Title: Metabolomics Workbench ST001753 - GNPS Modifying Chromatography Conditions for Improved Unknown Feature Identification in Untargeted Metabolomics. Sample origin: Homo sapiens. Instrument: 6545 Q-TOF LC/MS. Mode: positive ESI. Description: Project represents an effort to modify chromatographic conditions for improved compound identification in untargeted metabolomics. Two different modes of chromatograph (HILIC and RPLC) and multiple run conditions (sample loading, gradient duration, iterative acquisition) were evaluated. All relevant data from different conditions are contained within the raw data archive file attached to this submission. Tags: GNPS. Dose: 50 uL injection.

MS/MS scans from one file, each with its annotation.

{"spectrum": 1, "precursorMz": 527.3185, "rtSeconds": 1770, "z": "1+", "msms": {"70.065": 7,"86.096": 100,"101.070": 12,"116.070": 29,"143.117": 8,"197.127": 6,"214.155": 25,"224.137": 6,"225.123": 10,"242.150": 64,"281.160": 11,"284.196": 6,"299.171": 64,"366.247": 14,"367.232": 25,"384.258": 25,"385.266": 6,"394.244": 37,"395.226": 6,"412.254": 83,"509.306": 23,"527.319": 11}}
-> Likely formula C24H42N6O7 ([M+H]+, ion C24H43N6O7+). Likely class: Polypeptides.
Peaks:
  m/z 527.319 C24H43N6O7+ (precursor)
  m/z 509.306 C24H41N6O6+ (H2O lost)
  m/z 412.254 C19H34N5O5+
  m/z 394.244 C19H32N5O4+
  m/z 385.266 C15H37N4O7+
  m/z 367.232 C18H31N4O4+
  m/z 299.171 C13H23N4O4+
  m/z 284.196 C14H26N3O3+
  m/z 242.150 C11H20N3O3+
  m/z 225.123 C11H17N2O3+
  m/z 214.155 C10H20N3O2+
  m/z 143.117 C7H15N2O+
  m/z 116.070 C5H10NO2+
  m/z 101.070 C4H9N2O+
  m/z 86.096 C5H12N+
  m/z 70.065 C4H8N+

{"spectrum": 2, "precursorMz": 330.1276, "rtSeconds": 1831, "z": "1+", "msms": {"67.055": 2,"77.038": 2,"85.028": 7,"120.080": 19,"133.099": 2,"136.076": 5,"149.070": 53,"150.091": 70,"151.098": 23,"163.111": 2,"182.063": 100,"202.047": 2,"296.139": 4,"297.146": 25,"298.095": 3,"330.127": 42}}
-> C17H19N3O2S, [M+H]+: Ufiprazole or an isomer (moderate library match). COc1ccc2nc(SCc3ncc(C)c(OC)c3C)[nH]c2c1. Belongs to Organoheterocyclic compounds > Benzimidazoles.
Peaks:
  m/z 330.127 C17H20N3O2S+ (precursor)
  m/z 297.146 C17H19N3O2+•
  m/z 182.063 C9H12NOS+
  m/z 151.098 C9H13NO+•
  m/z 150.091 C9H12NO+
  m/z 149.070 C8H9N2O+

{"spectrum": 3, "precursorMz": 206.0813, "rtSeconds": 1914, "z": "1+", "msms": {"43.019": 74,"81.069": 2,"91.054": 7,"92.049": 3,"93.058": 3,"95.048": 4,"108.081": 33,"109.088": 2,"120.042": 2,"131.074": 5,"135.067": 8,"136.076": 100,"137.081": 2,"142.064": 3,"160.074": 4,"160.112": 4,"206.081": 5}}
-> Composition C11H12NO3+; not identified further.
Peaks:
  m/z 206.081 C11H12NO3+ (precursor)
  m/z 136.076 C8H10NO+ (C3H2O2 lost)
  m/z 108.081 C7H10N+ (C4H2O3 lost)
  m/z 91.054 C7H7+
  m/z 43.019 C2H3O+
Ranked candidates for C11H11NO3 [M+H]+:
  N-(4-acetylphenyl)-2-oxopropanamide, CC(=O)C(=O)Nc1ccc(C(C)=O)cc1, p=0.10
  none of these, p=0.90

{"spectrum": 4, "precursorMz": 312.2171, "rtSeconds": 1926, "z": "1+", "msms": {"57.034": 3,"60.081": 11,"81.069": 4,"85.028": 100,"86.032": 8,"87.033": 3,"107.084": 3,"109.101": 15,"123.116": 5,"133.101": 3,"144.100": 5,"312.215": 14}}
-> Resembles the [M+H]+ spectrum of CAR 8:1 (m/z 286.2013); the precursor differs by +C2H2. 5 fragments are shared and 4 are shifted. Formula C17H29NO4, [M+H]+. Reads as C2H2 more (two carbons and a double bond). Treat the relationship as a lead only.
Peaks:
  m/z 312.215 C17H30NO4+ (precursor)
  m/z 123.116 C9H15+
  m/z 109.101 C8H13+
  m/z 85.028 C4H5O2+
  m/z 60.081 C3H10N+
  m/z 57.034 C3H5O+

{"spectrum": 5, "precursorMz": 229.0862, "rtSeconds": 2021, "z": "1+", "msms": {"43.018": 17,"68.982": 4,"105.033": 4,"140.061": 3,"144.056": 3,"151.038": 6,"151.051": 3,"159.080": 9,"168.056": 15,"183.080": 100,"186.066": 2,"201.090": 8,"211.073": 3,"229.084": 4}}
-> Likely formula C14H12O3 ([M+H]+, ion C14H13O3+). Likely class: Naphthalenes.
Peaks:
  m/z 229.084 C14H13O3+ (precursor)
  m/z 201.090 C13H13O2+ (CO lost)
  m/z 183.080 C13H11O+ (CH2O2 lost)
  m/z 168.056 C12H8O+•
  m/z 159.080 C11H11O+ (C3H2O2 lost)
  m/z 151.038 C8H7O3+ (C6H6 lost)
  m/z 105.033 C7H5O+
  m/z 43.018 C2H3O+
Ranked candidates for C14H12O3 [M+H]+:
  2-(6-methoxynaphthalen-2-yl)prop-2-enoic acid, C=C(C(=O)O)c1ccc2cc(OC)ccc2c1, p=0.21
  none of these, p=0.79

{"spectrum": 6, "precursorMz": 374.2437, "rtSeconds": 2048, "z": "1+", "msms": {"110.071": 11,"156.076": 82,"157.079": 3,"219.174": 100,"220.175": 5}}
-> Likely formula C21H31N3O3 ([M+H]+, ion C21H32N3O3+). Likely class: Carboxylic acids and derivatives.
Peaks:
  m/z 219.174 C15H23O+
  m/z 156.076 C6H10N3O2+
  m/z 110.071 C5H8N3+
Ranked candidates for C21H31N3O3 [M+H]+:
  CC(C)(C)c1cc(CNC(Cc2cnc[nH]2)C(=O)O)cc(C(C)(C)C)c1O (in silico), p=0.20
  none of these, p=0.80

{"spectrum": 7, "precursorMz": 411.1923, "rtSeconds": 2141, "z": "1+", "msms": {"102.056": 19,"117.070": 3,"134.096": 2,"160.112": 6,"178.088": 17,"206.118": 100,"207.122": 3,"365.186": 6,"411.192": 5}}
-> [M+H]+ of C23H26N2O5: Quinaprilat, CC(NC(CCc1ccccc1)C(=O)O)C(=O)N1Cc2ccccc2CC1C(=O)O, or an isomer much like it.
Peaks:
  m/z 411.192 C23H27N2O5+ (precursor)
  m/z 365.186 C22H25N2O3+ (CH2O2 lost)
  m/z 206.118 C12H16NO2+
  m/z 160.112 C11H14N+
  m/z 102.056 C4H8NO2+
Ranked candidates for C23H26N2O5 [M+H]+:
  Quinaprilat, CC(NC(CCc1ccccc1)C(=O)O)C(=O)N1Cc2ccccc2CC1C(=O)O, p=0.97
  none of these, p=0.03

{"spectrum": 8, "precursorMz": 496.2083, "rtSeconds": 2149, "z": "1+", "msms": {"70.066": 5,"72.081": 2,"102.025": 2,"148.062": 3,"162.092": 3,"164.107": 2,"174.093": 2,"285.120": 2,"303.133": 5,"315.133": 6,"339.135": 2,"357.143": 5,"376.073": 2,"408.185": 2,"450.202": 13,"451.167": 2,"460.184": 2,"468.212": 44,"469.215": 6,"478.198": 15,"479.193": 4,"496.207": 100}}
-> Composition C26H30N3O7+; not identified further.
Peaks:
  m/z 496.207 C26H30N3O7+ (precursor)
  m/z 478.198 C26H28N3O6+ (H2O lost)
  m/z 468.212 C25H30N3O6+ (CO lost)
  m/z 450.202 C25H28N3O5+ (CH2O2 lost)
  m/z 357.143 C19H21N2O5+
  m/z 315.133 C17H19N2O4+
  m/z 303.133 C16H19N2O4+
  m/z 164.107 C10H14NO+
  m/z 72.081 C4H10N+

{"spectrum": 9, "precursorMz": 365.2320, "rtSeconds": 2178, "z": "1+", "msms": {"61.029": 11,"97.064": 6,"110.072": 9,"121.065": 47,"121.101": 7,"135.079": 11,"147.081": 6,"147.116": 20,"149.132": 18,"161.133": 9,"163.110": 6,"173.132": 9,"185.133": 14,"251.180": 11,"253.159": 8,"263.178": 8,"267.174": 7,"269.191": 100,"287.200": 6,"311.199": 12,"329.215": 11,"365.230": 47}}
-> Likely formula C21H32O5 ([M+H]+, ion C21H33O5+).
Peaks:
  m/z 365.230 C21H33O5+ (precursor)
  m/z 311.199 C21H27O2+ (3 H2O lost)
  m/z 287.200 C19H27O2+ (C2H6O3 lost)
  m/z 269.191 C19H25O+ (C2H8O4 lost)
  m/z 267.174 C19H23O+ (C2H10O4 lost)
  m/z 253.159 C18H21O+
  m/z 251.180 C19H23+
  m/z 185.133 C14H17+
  m/z 173.132 C13H17+
  m/z 161.133 C12H17+
  m/z 149.132 C11H17+
  m/z 147.116 C11H15+
  m/z 147.081 C10H11O+
  m/z 135.079 C9H11O+
  m/z 121.101 C9H13+
  m/z 121.065 C8H9O+
  m/z 97.064 C6H9O+
  m/z 61.029 C2H5O2+
Ranked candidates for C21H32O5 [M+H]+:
  20alpha-Dihydrocortisol, CC12CCC(=O)C=C1CCC1C2C(O)CC2(C)C1CCC2(O)C(O)CO, p=0.46
  CC12C(=CC(=O)CC1O)CCC1C2CCC2(C)C1CCC2(O)C(O)CO, p=0.08
  none of these, p=0.46

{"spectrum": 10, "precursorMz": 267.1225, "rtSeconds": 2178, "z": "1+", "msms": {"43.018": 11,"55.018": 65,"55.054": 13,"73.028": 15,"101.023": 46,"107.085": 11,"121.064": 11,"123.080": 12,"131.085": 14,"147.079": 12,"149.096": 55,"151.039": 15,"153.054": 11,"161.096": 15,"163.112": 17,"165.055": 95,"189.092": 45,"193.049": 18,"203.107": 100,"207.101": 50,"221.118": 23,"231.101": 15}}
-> Tentative composition C14H19O5+.
Peaks:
  m/z 231.101 C14H15O3+ (2 H2O lost)
  m/z 207.101 C12H15O3+ (C2H4O2 lost)
  m/z 203.107 C13H15O2+ (CH2O2 + H2O lost)
  m/z 193.049 C10H9O4+ (C4H10O lost)
  m/z 189.092 C12H13O2+ (C2H6O3 lost)
  m/z 165.055 C9H9O3+
  m/z 163.112 C11H15O+
  m/z 161.096 C11H13O+
  m/z 153.054 C8H9O3+
  m/z 151.039 C8H7O3+
  m/z 149.096 C10H13O+
  m/z 147.079 C10H11O+
  m/z 131.085 C10H11+
  m/z 123.080 C8H11O+
  m/z 121.064 C8H9O+
  m/z 107.085 C8H11+
  m/z 101.023 C4H5O3+
  m/z 73.028 C3H5O2+
  m/z 55.054 C4H7+
  m/z 55.018 C3H3O+
  m/z 43.018 C2H3O+

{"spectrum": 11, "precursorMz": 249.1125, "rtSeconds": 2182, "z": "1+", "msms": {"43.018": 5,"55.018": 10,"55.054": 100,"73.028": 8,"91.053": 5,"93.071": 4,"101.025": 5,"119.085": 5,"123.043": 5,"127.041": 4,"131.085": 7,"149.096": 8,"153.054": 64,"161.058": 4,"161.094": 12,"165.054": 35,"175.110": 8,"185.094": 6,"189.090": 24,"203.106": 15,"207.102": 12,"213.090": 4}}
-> Tentative composition C14H17O4+.
Peaks:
  m/z 203.106 C13H15O2+ (CH2O2 lost)
  m/z 189.090 C12H13O2+ (C2H4O2 lost)
  m/z 165.054 C9H9O3+ (C5H8O lost)
  m/z 153.054 C8H9O3+ (C6H8O lost)
  m/z 149.096 C10H13O+
  m/z 131.085 C10H11+
  m/z 119.085 C9H11+
  m/z 93.071 C7H9+
  m/z 91.053 C7H7+
  m/z 73.028 C3H5O2+
  m/z 55.054 C4H7+
  m/z 55.018 C3H3O+
  m/z 43.018 C2H3O+

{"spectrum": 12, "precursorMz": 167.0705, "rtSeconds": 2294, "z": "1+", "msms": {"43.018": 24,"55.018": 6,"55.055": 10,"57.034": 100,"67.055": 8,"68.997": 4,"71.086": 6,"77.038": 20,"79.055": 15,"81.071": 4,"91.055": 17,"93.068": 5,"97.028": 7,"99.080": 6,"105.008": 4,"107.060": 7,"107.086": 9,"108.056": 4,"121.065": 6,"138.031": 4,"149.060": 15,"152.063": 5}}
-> Composition C9H11O3+; not identified further.
Peaks:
  m/z 149.060 C9H9O2+ (H2O lost)
  m/z 121.065 C8H9O+ (CH2O2 lost)
  m/z 97.028 C5H5O2+ (C4H6O lost)
  m/z 91.055 C7H7+ (C2H4O3 lost)
  m/z 79.055 C6H7+ (C3H4O3 lost)
  m/z 77.038 C6H5+ (C3H6O3 lost)
  m/z 67.055 C5H7+
  m/z 57.034 C3H5O+
  m/z 55.055 C4H7+
  m/z 55.018 C3H3O+
  m/z 43.018 C2H3O+

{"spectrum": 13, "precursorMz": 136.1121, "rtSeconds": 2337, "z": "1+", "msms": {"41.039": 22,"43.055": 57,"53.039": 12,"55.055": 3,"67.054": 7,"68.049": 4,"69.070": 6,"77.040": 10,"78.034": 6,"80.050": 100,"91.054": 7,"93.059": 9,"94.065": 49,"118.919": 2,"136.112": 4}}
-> Composition C9H14N+; not identified further.
Peaks:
  m/z 136.112 C9H14N+ (precursor)
  m/z 94.065 C6H8N+ (C3H6 lost)
  m/z 91.054 C7H7+ (C2H7N lost)
  m/z 80.050 C5H6N+ (C4H8 lost)
  m/z 78.034 C5H4N+ (C4H10 lost)
  m/z 69.070 C5H9+ (C4H5N lost)
  m/z 67.054 C5H7+ (C4H7N lost)
  m/z 53.039 C4H5+ (C5H9N lost)
  m/z 43.055 C3H7+ (C6H7N lost)
  m/z 41.039 C3H5+ (C6H9N lost)

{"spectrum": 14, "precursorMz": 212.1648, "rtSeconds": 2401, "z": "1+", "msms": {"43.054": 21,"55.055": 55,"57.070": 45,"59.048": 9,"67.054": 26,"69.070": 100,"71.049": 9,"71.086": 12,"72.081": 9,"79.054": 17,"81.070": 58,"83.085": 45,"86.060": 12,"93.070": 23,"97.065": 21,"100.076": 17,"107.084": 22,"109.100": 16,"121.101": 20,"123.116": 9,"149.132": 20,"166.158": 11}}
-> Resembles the [M+H]+ spectrum of Azacyclotridecan-2-one (O=C1CCCCCCCCCCCN1, m/z 198.1852); the precursor differs by +O -H2. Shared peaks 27, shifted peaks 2. Ion C12H22NO2+, neutral C12H21NO2. Suggests CH2 oxidized to a carbonyl. Treat the relationship as a lead only.
Peaks:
  m/z 121.101 C9H13+ (C3H9NO2 lost)
  m/z 100.076 C5H10NO+
  m/z 97.065 C6H9O+
  m/z 93.070 C7H9+
  m/z 86.060 C4H8NO+
  m/z 83.085 C6H11+
  m/z 81.070 C6H9+
  m/z 79.054 C6H7+
  m/z 72.081 C4H10N+
  m/z 71.086 C5H11+
  m/z 71.049 C4H7O+
  m/z 69.070 C5H9+
  m/z 67.054 C5H7+
  m/z 57.070 C4H9+
  m/z 55.055 C4H7+

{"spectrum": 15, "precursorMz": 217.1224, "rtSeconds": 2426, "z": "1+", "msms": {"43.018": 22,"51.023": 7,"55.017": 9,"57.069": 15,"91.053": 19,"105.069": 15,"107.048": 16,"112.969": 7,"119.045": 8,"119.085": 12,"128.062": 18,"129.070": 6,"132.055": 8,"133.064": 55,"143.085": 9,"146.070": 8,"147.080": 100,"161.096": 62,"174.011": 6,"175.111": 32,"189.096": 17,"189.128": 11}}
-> Composition C14H17O2+; not identified further.
Peaks:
  m/z 189.128 C13H17O+ (CO lost)
  m/z 175.111 C12H15O+ (C2H2O lost)
  m/z 161.096 C11H13O+ (C3H4O lost)
  m/z 147.080 C10H11O+ (C4H6O lost)
  m/z 143.085 C11H11+ (C3H6O2 lost)
  m/z 133.064 C9H9O+ (C5H8O lost)
  m/z 129.070 C10H9+ (C4H8O2 lost)
  m/z 128.062 C10H8+•
  m/z 119.085 C9H11+ (C5H6O2 lost)
  m/z 107.048 C7H7O+
  m/z 105.069 C8H9+
  m/z 55.017 C3H3O+
  m/z 51.023 C4H3+
  m/z 43.018 C2H3O+

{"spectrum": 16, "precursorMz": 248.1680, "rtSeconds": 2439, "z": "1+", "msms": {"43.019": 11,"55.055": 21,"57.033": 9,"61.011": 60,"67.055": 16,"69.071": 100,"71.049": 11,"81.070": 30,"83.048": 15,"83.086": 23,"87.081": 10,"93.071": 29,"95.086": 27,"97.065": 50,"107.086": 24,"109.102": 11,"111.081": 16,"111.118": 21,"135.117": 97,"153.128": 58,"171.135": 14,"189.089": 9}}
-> Composition C12H26NO2S+; not identified further.
Peaks:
  m/z 153.128 C10H17O+ (C2H9NOS lost)
  m/z 135.117 C10H15+
  m/z 111.081 C7H11O+
  m/z 107.086 C8H11+
  m/z 97.065 C6H9O+
  m/z 95.086 C7H11+
  m/z 93.071 C7H9+
  m/z 87.081 C5H11O+
  m/z 83.086 C6H11+
  m/z 81.070 C6H9+
  m/z 71.049 C4H7O+
  m/z 69.071 C5H9+
  m/z 61.011 C2H5S+
  m/z 57.033 C3H5O+
  m/z 55.055 C4H7+

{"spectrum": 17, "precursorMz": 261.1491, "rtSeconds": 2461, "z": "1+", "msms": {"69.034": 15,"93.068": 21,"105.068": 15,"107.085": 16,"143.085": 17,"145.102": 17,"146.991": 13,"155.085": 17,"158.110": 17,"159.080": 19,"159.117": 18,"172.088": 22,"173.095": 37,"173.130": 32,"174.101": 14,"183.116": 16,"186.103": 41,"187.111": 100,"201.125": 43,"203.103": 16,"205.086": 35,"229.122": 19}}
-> Composition C16H21O3+; not identified further.
Peaks:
  m/z 229.122 C15H17O2+ (CH4O lost)
  m/z 205.086 C12H13O3+ (C4H8 lost)
  m/z 187.111 C13H15O+ (C3H6O2 lost)
  m/z 186.103 C13H14O+•
  m/z 183.116 C14H15+ (C2H6O3 lost)
  m/z 172.088 C12H12O+•
  m/z 159.117 C12H15+
  m/z 159.080 C11H11O+
  m/z 158.110 C12H14+•
  m/z 155.085 C12H11+
  m/z 145.102 C11H13+
  m/z 143.085 C11H11+
  m/z 107.085 C8H11+
  m/z 69.034 C4H5O+

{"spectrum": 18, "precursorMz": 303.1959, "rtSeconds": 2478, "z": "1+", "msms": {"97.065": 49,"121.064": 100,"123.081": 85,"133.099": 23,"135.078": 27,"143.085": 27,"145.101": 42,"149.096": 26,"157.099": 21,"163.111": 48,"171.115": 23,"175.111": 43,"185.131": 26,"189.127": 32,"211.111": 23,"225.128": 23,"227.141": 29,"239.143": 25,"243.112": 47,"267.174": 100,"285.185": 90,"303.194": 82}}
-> C19H26O3, [M+H]+: 4-Androsten-11beta-ol-3,17-dione or an isomer (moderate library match). O=C1CCC2C3CCC4=CC(=O)CCC4(C)C3C(O)CC12C.
Peaks:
  m/z 303.194 C19H27O3+ (precursor)
  m/z 285.185 C19H25O2+ (H2O lost)
  m/z 267.174 C19H23O+ (2 H2O lost)
  m/z 239.143 C17H19O+ (C2H8O2 lost)
  m/z 225.128 C16H17O+ (C3H10O2 lost)
  m/z 189.127 C13H17O+
  m/z 185.131 C14H17+
  m/z 175.111 C12H15O+
  m/z 163.111 C11H15O+
  m/z 149.096 C10H13O+
  m/z 145.101 C11H13+
  m/z 143.085 C11H11+
  m/z 123.081 C8H11O+
  m/z 121.064 C8H9O+
  m/z 97.065 C6H9O+

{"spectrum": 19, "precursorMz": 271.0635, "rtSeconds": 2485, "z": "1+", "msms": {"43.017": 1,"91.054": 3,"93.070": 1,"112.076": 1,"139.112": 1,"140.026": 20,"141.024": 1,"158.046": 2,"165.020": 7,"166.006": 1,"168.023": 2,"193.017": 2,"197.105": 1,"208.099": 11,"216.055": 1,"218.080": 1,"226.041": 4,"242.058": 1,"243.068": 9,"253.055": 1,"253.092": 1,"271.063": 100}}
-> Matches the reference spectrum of Nordiazepam. Formula C15H11ClN2O, ion [M+H]+, structure O=C1CN=C(c2ccccc2)c2cc(Cl)ccc2N1. Isomers are not excluded. Class: Organoheterocyclic compounds > Benzodiazepines.
Peaks:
  m/z 271.063 C15H12ClN2O+ (precursor)
  m/z 243.068 C14H12ClN2+ (CO lost)
  m/z 226.041 C14H9ClN+ (CH3NO lost)
  m/z 208.099 C14H12N2+•
  m/z 193.017 C9H6ClN2O+ (*C1=NCC(=O)Nc2ccc(Cl)cc21)
  m/z 166.006 C8H5ClNO+
  m/z 165.020 C8H6ClN2+
  m/z 140.026 C7H7ClN+
  m/z 91.054 C7H7+

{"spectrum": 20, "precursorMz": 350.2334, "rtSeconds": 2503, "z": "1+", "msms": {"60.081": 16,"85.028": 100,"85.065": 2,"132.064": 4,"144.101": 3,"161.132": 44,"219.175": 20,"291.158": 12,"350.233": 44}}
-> Composition C20H32NO4+; not identified further. Likely class: Fatty Acyls.
Peaks:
  m/z 350.233 C20H32NO4+ (precursor)
  m/z 291.158 C17H23O4+ (C3H9N lost)
  m/z 219.175 C15H23O+
  m/z 161.132 C12H17+
  m/z 85.028 C4H5O2+
  m/z 60.081 C3H10N+

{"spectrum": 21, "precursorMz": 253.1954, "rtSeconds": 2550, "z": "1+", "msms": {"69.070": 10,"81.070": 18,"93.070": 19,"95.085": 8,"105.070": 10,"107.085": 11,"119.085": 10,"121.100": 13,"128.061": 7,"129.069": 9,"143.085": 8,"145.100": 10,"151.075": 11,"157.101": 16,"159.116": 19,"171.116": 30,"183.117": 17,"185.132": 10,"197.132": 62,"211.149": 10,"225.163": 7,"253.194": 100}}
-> Composition C19H25+; not identified further.
Peaks:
  m/z 253.194 C19H25+ (precursor)
  m/z 225.163 C17H21+ (C2H4 lost)
  m/z 197.132 C15H17+ (C4H8 lost)
  m/z 185.132 C14H17+ (C5H8 lost)
  m/z 183.117 C14H15+ (C5H10 lost)
  m/z 171.116 C13H15+ (C6H10 lost)
  m/z 157.101 C12H13+ (C7H12 lost)
  m/z 145.100 C11H13+
  m/z 143.085 C11H11+
  m/z 128.061 C10H8+•
  m/z 119.085 C9H11+
  m/z 107.085 C8H11+
  m/z 105.070 C8H9+
  m/z 95.085 C7H11+
  m/z 93.070 C7H9+
  m/z 81.070 C6H9+
  m/z 69.070 C5H9+

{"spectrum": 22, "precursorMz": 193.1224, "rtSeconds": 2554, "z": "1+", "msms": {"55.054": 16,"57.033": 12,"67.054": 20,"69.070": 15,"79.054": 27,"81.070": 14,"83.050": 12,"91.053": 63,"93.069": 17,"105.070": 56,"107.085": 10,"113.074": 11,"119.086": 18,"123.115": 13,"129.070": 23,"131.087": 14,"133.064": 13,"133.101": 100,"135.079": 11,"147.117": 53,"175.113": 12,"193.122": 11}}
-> Composition C12H17O2+; not identified further.
Peaks:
  m/z 193.122 C12H17O2+ (precursor)
  m/z 147.117 C11H15+ (CH2O2 lost)
  m/z 133.101 C10H13+ (C2H4O2 lost)
  m/z 133.064 C9H9O+ (C3H8O lost)
  m/z 129.070 C10H9+ (C2H8O2 lost)
  m/z 119.086 C9H11+ (C3H6O2 lost)
  m/z 107.085 C8H11+ (C4H6O2 lost)
  m/z 105.070 C8H9+ (C4H8O2 lost)
  m/z 93.069 C7H9+
  m/z 91.053 C7H7+
  m/z 83.050 C5H7O+
  m/z 81.070 C6H9+
  m/z 79.054 C6H7+
  m/z 69.070 C5H9+
  m/z 67.054 C5H7+
  m/z 57.033 C3H5O+
  m/z 55.054 C4H7+
Ranked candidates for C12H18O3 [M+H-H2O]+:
  Jasmonic acid, CCC=CCC1C(=O)CCC1CC(=O)O, p=0.14
  none of these, p=0.86

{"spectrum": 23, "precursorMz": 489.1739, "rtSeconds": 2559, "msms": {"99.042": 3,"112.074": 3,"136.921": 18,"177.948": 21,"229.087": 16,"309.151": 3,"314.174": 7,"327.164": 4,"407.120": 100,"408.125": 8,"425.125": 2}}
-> Unassigned.

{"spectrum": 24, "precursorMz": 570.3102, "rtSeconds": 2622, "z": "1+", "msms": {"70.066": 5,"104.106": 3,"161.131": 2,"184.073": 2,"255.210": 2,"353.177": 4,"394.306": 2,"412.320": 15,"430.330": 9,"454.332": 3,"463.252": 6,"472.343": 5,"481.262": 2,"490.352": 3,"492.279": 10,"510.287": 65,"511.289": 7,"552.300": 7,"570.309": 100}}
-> Likely formula C29H47NO8S ([M+H]+, ion C29H48NO8S+). Likely class: Steroids and steroid derivatives.
Peaks:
  m/z 570.309 C29H48NO8S+ (precursor)
  m/z 552.300 C29H46NO7S+ (H2O lost)
  m/z 510.287 C27H44NO6S+ (C2H4O2 lost)
  m/z 492.279 C27H42NO5S+ (C2H6O3 lost)
  m/z 490.352 C29H48NO5+ (SO3 lost)
  m/z 472.343 C29H46NO4+ (H2O4S lost)
  m/z 463.252 C26H39O5S+
  m/z 454.332 C26H48NO3S+
  m/z 430.330 C27H44NO3+
  m/z 412.320 C27H42NO2+
  m/z 353.177 C19H29O4S+
  m/z 70.066 C4H8N+

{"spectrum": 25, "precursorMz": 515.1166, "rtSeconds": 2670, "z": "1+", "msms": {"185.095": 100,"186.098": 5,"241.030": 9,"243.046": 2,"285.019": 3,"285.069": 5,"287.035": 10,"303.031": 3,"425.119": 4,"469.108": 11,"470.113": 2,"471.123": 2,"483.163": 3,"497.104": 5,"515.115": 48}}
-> Ion C21H18F2N8O4P+; neutral C21H17F2N8O4P, RDBE 17; structure open.
Peaks:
  m/z 515.115 C21H18F2N8O4P+ (precursor)
  m/z 497.104 C21H16F2N8O3P+ (H2O lost)
